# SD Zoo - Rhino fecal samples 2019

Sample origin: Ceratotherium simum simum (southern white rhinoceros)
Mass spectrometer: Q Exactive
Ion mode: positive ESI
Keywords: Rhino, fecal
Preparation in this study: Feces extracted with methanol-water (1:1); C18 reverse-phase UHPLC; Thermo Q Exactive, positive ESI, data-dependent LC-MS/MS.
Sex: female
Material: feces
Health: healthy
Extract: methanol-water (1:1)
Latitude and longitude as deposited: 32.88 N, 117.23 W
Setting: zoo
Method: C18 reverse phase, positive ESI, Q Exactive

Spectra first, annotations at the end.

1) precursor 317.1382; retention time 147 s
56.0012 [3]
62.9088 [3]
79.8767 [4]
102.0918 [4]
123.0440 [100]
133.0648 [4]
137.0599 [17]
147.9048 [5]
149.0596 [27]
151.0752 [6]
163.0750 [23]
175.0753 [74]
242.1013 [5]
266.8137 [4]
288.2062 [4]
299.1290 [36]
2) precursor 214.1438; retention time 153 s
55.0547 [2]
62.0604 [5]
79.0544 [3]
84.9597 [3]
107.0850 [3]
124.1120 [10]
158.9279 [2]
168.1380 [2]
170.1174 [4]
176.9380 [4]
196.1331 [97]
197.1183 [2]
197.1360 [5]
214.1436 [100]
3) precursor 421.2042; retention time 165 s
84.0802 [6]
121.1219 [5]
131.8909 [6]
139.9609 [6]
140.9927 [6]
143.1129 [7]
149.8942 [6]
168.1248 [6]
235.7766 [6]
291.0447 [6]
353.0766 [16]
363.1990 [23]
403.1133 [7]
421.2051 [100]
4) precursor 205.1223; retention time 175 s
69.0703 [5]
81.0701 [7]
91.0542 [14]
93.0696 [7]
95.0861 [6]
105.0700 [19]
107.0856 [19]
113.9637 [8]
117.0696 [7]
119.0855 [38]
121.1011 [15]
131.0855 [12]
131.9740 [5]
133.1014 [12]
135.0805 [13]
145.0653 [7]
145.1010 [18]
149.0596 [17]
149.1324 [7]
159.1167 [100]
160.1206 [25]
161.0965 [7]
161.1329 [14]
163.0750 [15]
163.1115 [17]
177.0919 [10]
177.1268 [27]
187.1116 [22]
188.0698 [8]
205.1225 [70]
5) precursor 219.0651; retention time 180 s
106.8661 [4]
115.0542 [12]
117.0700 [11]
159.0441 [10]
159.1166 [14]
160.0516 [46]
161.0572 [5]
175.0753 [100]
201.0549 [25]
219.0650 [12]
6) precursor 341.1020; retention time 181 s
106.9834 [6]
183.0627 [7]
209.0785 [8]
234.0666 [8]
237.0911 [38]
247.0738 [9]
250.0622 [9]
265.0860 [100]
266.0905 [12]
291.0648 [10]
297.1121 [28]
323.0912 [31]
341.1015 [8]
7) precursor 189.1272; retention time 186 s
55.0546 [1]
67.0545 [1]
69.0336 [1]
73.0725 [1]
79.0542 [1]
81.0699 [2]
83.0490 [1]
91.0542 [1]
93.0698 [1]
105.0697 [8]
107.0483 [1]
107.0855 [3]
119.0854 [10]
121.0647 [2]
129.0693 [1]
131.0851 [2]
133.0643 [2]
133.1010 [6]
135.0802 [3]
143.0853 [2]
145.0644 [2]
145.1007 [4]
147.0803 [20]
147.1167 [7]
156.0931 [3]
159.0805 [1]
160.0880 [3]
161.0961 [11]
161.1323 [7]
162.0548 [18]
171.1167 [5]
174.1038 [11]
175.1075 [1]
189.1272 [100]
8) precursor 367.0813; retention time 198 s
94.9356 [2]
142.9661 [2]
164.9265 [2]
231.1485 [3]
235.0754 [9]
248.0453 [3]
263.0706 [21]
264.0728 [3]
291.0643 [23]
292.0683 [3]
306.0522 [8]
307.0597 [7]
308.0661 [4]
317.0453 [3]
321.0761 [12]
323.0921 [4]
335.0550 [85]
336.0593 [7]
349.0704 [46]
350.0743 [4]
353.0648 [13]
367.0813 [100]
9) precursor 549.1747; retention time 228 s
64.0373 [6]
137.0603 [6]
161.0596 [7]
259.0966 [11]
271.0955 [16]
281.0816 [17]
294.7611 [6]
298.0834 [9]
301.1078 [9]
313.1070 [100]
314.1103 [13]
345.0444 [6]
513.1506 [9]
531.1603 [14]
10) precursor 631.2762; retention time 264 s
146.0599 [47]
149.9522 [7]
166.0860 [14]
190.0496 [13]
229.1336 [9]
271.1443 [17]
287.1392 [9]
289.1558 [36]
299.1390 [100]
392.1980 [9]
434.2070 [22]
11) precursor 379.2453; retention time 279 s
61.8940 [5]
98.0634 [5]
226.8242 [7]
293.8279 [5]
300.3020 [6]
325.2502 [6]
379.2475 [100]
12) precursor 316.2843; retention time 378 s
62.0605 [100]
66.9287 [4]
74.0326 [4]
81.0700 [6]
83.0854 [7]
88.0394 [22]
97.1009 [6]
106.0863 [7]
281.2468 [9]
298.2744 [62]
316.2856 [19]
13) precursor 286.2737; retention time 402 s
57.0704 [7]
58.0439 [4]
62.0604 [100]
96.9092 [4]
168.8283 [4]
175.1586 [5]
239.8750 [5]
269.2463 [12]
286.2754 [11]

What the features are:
1 (317.1382): Ion formula C18H21O5+; adduct and structure open. Confidence 1.00.
Fragment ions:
123.0440 = C7H7O2+
137.0599 = C8H9O2+
149.0596 = C9H9O2+
151.0752 = C9H11O2+
163.0750 = C10H11O2+
175.0753 = C11H11O2+
2 (214.1438): Ion formula C11H20NO3+; adduct and structure open.
Fragment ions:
62.0604 = C2H8NO+
124.1120 = C8H14N+
196.1331 = C11H18NO2+
214.1436 = C11H20NO3+ precursor
3 (421.2042): Not annotated.
4 (205.1223): Ion formula C13H17O2+; adduct and structure open. Confidence 1.00.
Fragment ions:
69.0703 = C5H9+
81.0701 = C6H9+
91.0542 = C7H7+
93.0696 = C7H9+
95.0861 = C7H11+
105.0700 = C8H9+
107.0856 = C8H11+
117.0696 = C9H9+
119.0855 = C9H11+
121.1011 = C9H13+
131.0855 = C10H11+
133.1014 = C10H13+
135.0805 = C9H11O+
145.0653 = C10H9O+
145.1010 = C11H13+
149.0596 = C9H9O2+
149.1324 = C11H17+
159.1167 = C12H15+
161.0965 = C11H13O+
161.1329 = C12H17+
163.0750 = C10H11O2+
163.1115 = C11H15O+
177.0919 = C11H13O2+
177.1268 = C12H17O+
187.1116 = C13H15O+
205.1225 = C13H17O2+ precursor
5 (219.0651): Ion C12H11O4+, likely [M+H]+ of C12H10O4; structure open. Class: Naphthalenes.
Structure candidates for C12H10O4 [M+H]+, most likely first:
COc1cc(C(=O)O)cc2cccc(O)c12: 0.09
6-hydroxy-4-methoxynaphthalene-2-carboxylic acid, COc1cc(C(=O)O)cc2ccc(O)cc12: 0.03
none of these: 0.88
Fragment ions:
115.0542 = C9H7+
117.0700 = C9H9+
159.0441 = C10H7O2+
160.0516 = C10H8O2+•
175.0753 = C11H11O2+
201.0549 = C12H9O3+
219.0650 = C12H11O4+ precursor
6 (341.1020): Ion C19H17O6+, likely [M+H]+ of C19H16O6; structure open.
Fragment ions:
237.0911 = C16H13O2+
265.0860 = C17H13O3+
291.0648 = C18H11O4+
297.1121 = C18H17O4+
323.0912 = C19H15O5+
341.1015 = C19H17O6+ precursor
7 (189.1272): Ion formula C13H17O+; adduct and structure open. Confidence 1.00.
Fragment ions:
67.0545 = C5H7+
69.0336 = C4H5O+
79.0542 = C6H7+
81.0699 = C6H9+
83.0490 = C5H7O+
91.0542 = C7H7+
93.0698 = C7H9+
105.0697 = C8H9+
107.0483 = C7H7O+
107.0855 = C8H11+
119.0854 = C9H11+
121.0647 = C8H9O+
129.0693 = C10H9+
131.0851 = C10H11+
133.0643 = C9H9O+
133.1010 = C10H13+
135.0802 = C9H11O+
143.0853 = C11H11+
145.0644 = C10H9O+
145.1007 = C11H13+
147.0803 = C10H11O+
147.1167 = C11H15+
156.0931 = C12H12+•
159.0805 = C11H11O+
160.0880 = C11H12O+•
161.0961 = C11H13O+
161.1323 = C12H17+
171.1167 = C13H15+
174.1038 = C12H14O+•
189.1272 = C13H17O+ precursor
8 (367.0813): Ion C20H15O7+, likely [M+H]+ of C20H14O7; structure open. Confidence 0.89.
Fragment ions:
235.0754 = C16H11O2+
263.0706 = C17H11O3+
291.0643 = C18H11O4+
307.0597 = C18H11O5+
321.0761 = C19H13O5+
323.0921 = C19H15O5+
335.0550 = C19H11O6+
349.0704 = C20H13O6+
353.0648 = C19H13O7+
367.0813 = C20H15O7+ precursor
9 (549.1747): Ion C22H24F3N10O2S+; neutral C22H23F3N10O2S, RDBE 15; structure open.
10 (631.2762): Ion C34H39N4O8+, likely [M+H]+ of C34H38N4O8; structure open. Confidence 0.95.
Structure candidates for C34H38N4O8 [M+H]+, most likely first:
Brassica napus non-fluorescent chlorophyll catabolite 3, C=CC1=C(C)C(Cc2[nH]c(C3c4[nH]c(Cc5[nH]c(C=O)c(C)c5CCO)c(C)c4C(=O)C3C(=O)O)c(CCC(=O)O)c2C)NC1=O: 0.44
none of these: 0.56
Fragment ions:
146.0599 = C9H8NO+
166.0860 = C9H12NO2+
190.0496 = C10H8NO3+
229.1336 = C14H17N2O+
271.1443 = C16H19N2O2+
287.1392 = C16H19N2O3+
299.1390 = C17H19N2O3+
434.2070 = C25H28N3O4+
11 (379.2453): Not annotated.
12 (316.2843): Ion C18H38NO3+, likely [M+H]+ of C18H37NO3; structure open.
Structure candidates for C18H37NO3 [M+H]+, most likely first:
CCCCCCCCCCCCCC(O)CC(=O)NCCO (in silico): 0.12
O=C(CCCCCCCCCCCCCCCO)NCCO (in silico): 0.06
none of these: 0.82
Fragment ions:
62.0605 = C2H8NO+
81.0700 = C6H9+
83.0854 = C6H11+
88.0394 = C3H6NO2+
97.1009 = C7H13+
106.0863 = C4H12NO2+
281.2468 = C18H33O2+
298.2744 = C18H36NO2+
316.2856 = C18H38NO3+ precursor
13 (286.2737): [M+H]+ of NAE 15:0, C17H35NO2 (rule-based lipid annotation). The spectrum gives chain length, not branching or attachment site.
Fragment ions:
57.0704 = C4H9+
62.0604 = C2H8NO+
286.2754 = C17H36NO2+ precursor
